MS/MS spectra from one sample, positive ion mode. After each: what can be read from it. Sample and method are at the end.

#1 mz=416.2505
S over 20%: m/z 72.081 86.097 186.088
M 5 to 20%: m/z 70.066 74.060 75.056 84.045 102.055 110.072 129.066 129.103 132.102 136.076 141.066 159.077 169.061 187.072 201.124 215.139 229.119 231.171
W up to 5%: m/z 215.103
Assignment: C18H34N5O6+; most likely C18H33N5O6 as [M+H]+. No structure assigned. Estimated probability 0.96. Retention time: 1.8 min.
Peak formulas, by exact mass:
m/z 70.066 C4H8N+
m/z 72.081 C4H10N+
m/z 74.060 C3H8NO+
m/z 75.056 C2H7N2O+
m/z 84.045 C4H6NO+
m/z 86.097 C5H12N+
m/z 102.055 C4H8NO2+
m/z 110.072 C5H8N3+
m/z 129.066 C5H9N2O2+
m/z 129.103 C6H13N2O+
m/z 132.102 C6H14NO2+
m/z 136.076 C8H10NO+
m/z 141.066 C6H9N2O2+
m/z 159.077 C6H11N2O3+
m/z 169.061 C7H9N2O3+
m/z 186.088 C7H12N3O3+
m/z 187.072 C7H11N2O4+
m/z 201.124 C9H17N2O3+
m/z 215.103 C9H15N2O4+
m/z 215.139 C10H19N2O3+
m/z 229.119 C10H17N2O4+ loss of C8H17N3O2
m/z 231.171 C11H23N2O3+ loss of C7H11N3O3

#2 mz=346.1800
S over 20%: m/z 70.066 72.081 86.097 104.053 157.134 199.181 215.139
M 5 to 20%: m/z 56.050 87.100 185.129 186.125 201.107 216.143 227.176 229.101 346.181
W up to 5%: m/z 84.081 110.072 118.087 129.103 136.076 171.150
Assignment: C15H28N3O4S+; most likely C15H27N3O4S as [M+H]+. No structure assigned. Estimated probability 0.98. Retention time: 1.7 min.
Peak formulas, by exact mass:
m/z 56.050 C3H6N+
m/z 70.066 C4H8N+
m/z 72.081 C4H10N+
m/z 86.097 C5H12N+
m/z 104.053 C4H10NS+
m/z 136.076 C8H10NO+
m/z 157.134 C8H17N2O+ loss of C7H11NO3S
m/z 185.129 C9H17N2O2+ loss of C6H11NO2S
m/z 186.125 C8H16N3O2+ loss of C7H12O2S
m/z 199.181 C11H23N2O+ loss of C4H5NO3S
m/z 201.107 C9H17N2OS+ loss of C6H11NO3
m/z 215.139 C10H19N2O3+ loss of C5H9NOS
m/z 227.176 C12H23N2O2+ loss of C3H5NO2S
m/z 229.101 C10H17N2O2S+ loss of C5H11NO2
m/z 346.181 C15H28N3O4S+ precursor
Chance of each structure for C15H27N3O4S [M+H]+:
Met-Pro-Val, CSCCC(N)C(=O)N1CCCC1C(=O)NC(C(=O)O)C(C)C: 0.32
none of these: 0.68

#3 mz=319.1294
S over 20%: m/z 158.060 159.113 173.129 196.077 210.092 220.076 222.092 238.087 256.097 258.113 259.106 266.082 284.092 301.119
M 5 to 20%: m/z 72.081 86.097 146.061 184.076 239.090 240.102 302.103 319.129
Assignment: The ion is C16H19N2O5+. Estimated probability 0.98. Retention time: 1.7 min.
Peak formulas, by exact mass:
m/z 72.081 C4H10N+
m/z 86.097 C5H12N+
m/z 146.061 C9H8NO+ loss of C7H11NO4
m/z 158.060 C10H8NO+ loss of C6H11NO4
m/z 184.076 C12H10NO+ loss of C4H9NO4
m/z 196.077 C13H10NO+ loss of C3H9NO4
m/z 210.092 C14H12NO+ loss of C2H7NO4
m/z 220.076 C15H10NO+ loss of CH9NO4
m/z 222.092 C15H12NO+ loss of CH7NO4
m/z 238.087 C15H12NO2+ loss of CH7NO3
m/z 240.102 C15H14NO2+ loss of CH5NO3
m/z 256.097 C15H14NO3+ loss of CH5NO2
m/z 258.113 C15H16NO3+ loss of CH3NO2
m/z 266.082 C16H12NO3+ loss of 2 H2O + NH3
m/z 284.092 C16H14NO4+ loss of H2O + NH3
m/z 301.119 C16H17N2O4+ loss of H2O
m/z 302.103 C16H16NO5+ loss of NH3
m/z 319.129 C16H19N2O5+ precursor

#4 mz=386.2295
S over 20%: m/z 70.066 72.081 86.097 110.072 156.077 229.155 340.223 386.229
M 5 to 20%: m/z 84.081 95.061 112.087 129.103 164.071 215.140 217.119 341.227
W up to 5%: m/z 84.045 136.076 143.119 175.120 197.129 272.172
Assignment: Best ion formula, uncertain: C18H32N3O6+. Estimated probability 0.74. Retention time: 1.6 min.
Peak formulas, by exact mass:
m/z 70.066 C4H8N+
m/z 72.081 C4H10N+
m/z 84.045 C4H6NO+
m/z 84.081 C5H10N+
m/z 86.097 C5H12N+
m/z 95.061 C5H7N2+
m/z 110.072 C5H8N3+
m/z 112.087 C5H10N3+
m/z 129.103 C6H13N2O+
m/z 136.076 C8H10NO+
m/z 143.119 C7H15N2O+
m/z 156.077 C6H10N3O2+
m/z 164.071 C9H10NO2+
m/z 197.129 C10H17N2O2+ loss of C8H15NO4
m/z 215.140 C10H19N2O3+ loss of C8H13NO3
m/z 217.119 C9H17N2O4+ loss of C9H15NO2
m/z 229.155 C11H21N2O3+ loss of C7H11NO3
m/z 340.223 C17H30N3O4+ loss of CH2O2
m/z 386.229 C18H32N3O6+ precursor

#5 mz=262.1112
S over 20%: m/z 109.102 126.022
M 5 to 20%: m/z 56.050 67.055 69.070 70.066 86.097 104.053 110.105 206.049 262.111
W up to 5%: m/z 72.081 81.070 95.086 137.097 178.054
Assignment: C11H20NO4S+; most likely C11H19NO4S as [M+H]+. No structure assigned. Estimated probability 0.70. Retention time: 1.5 min.
Peak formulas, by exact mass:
m/z 56.050 C3H6N+
m/z 67.055 C5H7+ loss of C6H13NO4S
m/z 69.070 C5H9+ loss of C6H11NO4S
m/z 70.066 C4H8N+ loss of C7H12O4S
m/z 81.070 C6H9+ loss of C5H11NO4S
m/z 86.097 C5H12N+ loss of C6H8O4S
m/z 104.053 C4H10NS+ loss of C7H10O4
m/z 109.102 C8H13+ loss of C3H7NO4S
m/z 126.022 C2H8NO3S+ loss of C9H12O
m/z 178.054 C6H12NO3S+ loss of C5H8O
m/z 206.049 C7H12NO4S+ loss of C4H8
m/z 262.111 C11H20NO4S+ precursor

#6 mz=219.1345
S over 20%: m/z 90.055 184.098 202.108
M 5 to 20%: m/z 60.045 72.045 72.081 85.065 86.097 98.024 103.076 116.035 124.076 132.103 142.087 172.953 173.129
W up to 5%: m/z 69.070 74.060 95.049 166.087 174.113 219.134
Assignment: C9H19N2O4+; most likely C9H18N2O4 as [M+H]+. No structure assigned. Estimated probability 0.96. Retention time: 0.5 min.
Peak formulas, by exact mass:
m/z 60.045 C2H6NO+ loss of C7H13NO3
m/z 72.045 C3H6NO+ loss of C6H13NO3
m/z 72.081 C4H10N+ loss of C5H9NO4
m/z 85.065 C5H9O+ loss of C4H10N2O3
m/z 86.097 C5H12N+ loss of C4H7NO4
m/z 90.055 C3H8NO2+ loss of C6H11NO2
m/z 98.024 C4H4NO2+ loss of C5H15NO2
m/z 103.076 C5H11O2+ loss of C4H8N2O2
m/z 116.035 C4H6NO3+ loss of C5H13NO
m/z 124.076 C7H10NO+ loss of C2H9NO3
m/z 132.103 C6H14NO2+ loss of C3H5NO2
m/z 142.087 C7H12NO2+ loss of C2H7NO2
m/z 173.129 C8H17N2O2+ loss of CH2O2
m/z 184.098 C9H14NO3+ loss of H2O + NH3
m/z 202.108 C9H16NO4+ loss of NH3
m/z 219.134 C9H19N2O4+ precursor
Chance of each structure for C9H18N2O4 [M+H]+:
Pantothenamide, CC(C)(CO)C(O)C(=O)NCCC(N)=O: 0.47
CC(C)(CN)C(O)C(=O)NCCC(=O)O: 0.04
none of these: 0.49

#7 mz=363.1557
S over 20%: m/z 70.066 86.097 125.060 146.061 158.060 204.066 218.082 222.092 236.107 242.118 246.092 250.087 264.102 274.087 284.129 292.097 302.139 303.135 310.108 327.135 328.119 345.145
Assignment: C18H23N2O6+; most likely C18H22N2O6 as [M+H]+. No structure assigned. Estimated probability 0.85. Retention time: 1.7 min.
Peak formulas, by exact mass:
m/z 70.066 C4H8N+
m/z 86.097 C5H12N+
m/z 125.060 C7H9O2+
m/z 146.061 C9H8NO+
m/z 158.060 C10H8NO+
m/z 204.066 C11H10NO3+ loss of C7H13NO3
m/z 218.082 C12H12NO3+ loss of C6H11NO3
m/z 222.092 C15H12NO+ loss of C3H11NO5
m/z 236.107 C16H14NO+ loss of C2H9NO5
m/z 242.118 C15H16NO2+ loss of C3H7NO4
m/z 246.092 C17H12NO+ loss of CH11NO5
m/z 250.087 C16H12NO2+ loss of C2H11NO4
m/z 264.102 C17H14NO2+ loss of CH9NO4
m/z 274.087 C18H12NO2+ loss of H11NO4
m/z 284.129 C17H18NO3+ loss of CH5NO3
m/z 292.097 C18H14NO3+ loss of H9NO3
m/z 302.139 C17H20NO4+ loss of CH3NO2
m/z 303.135 C16H19N2O4+ loss of C2H4O2
m/z 310.108 C18H16NO4+ loss of 2 H2O + NH3
m/z 327.135 C18H19N2O4+ loss of 2 H2O
m/z 328.119 C18H18NO5+ loss of H2O + NH3
m/z 345.145 C18H21N2O5+ loss of H2O

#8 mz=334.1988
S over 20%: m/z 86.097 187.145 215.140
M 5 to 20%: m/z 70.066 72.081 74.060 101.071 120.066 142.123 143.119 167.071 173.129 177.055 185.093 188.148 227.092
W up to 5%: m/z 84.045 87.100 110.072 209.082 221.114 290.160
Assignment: C14H28N3O6+; most likely C14H27N3O6 as [M+H]+. No structure assigned. Likely class: Polypeptides. Estimated probability 0.96. Retention time: 0.6 min.
Peak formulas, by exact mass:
m/z 70.066 C4H8N+
m/z 72.081 C4H10N+
m/z 74.060 C3H8NO+
m/z 84.045 C4H6NO+
m/z 86.097 C5H12N+
m/z 101.071 C4H9N2O+
m/z 120.066 C4H10NO3+
m/z 142.123 C8H16NO+ loss of C6H12N2O5
m/z 143.119 C7H15N2O+ loss of C7H13NO5
m/z 167.071 C9H11O3+ loss of C5H17N3O3
m/z 173.129 C8H17N2O2+ loss of C6H11NO4
m/z 177.055 C10H9O3+ loss of C4H19N3O3
m/z 185.093 C8H13N2O3+ loss of C6H15NO3
m/z 187.145 C9H19N2O2+ loss of C5H9NO4
m/z 209.082 C11H13O4+ loss of C3H15N3O2
m/z 215.140 C10H19N2O3+ loss of C4H9NO3
m/z 221.114 C8H17N2O5+ loss of C6H11NO
m/z 227.092 C11H15O5+ loss of C3H13N3O
m/z 290.160 C13H24NO6+ loss of CH4N2
Chance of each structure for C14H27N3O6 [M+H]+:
Thr-Leu-Thr, CC(C)CC(NC(=O)C(N)C(C)O)C(=O)NC(C(=O)O)C(C)O: 0.19
Thr-Ile-Thr, CCC(C)C(NC(=O)C(N)C(C)O)C(=O)NC(C(=O)O)C(C)O: 0.11
none of these: 0.70

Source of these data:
Organism: Mus musculus
Instrument: Q-Exactive
Preparation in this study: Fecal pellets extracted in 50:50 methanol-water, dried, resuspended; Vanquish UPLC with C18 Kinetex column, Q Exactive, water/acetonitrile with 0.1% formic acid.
Sample metadata: material: feces
Study: assorted dataset
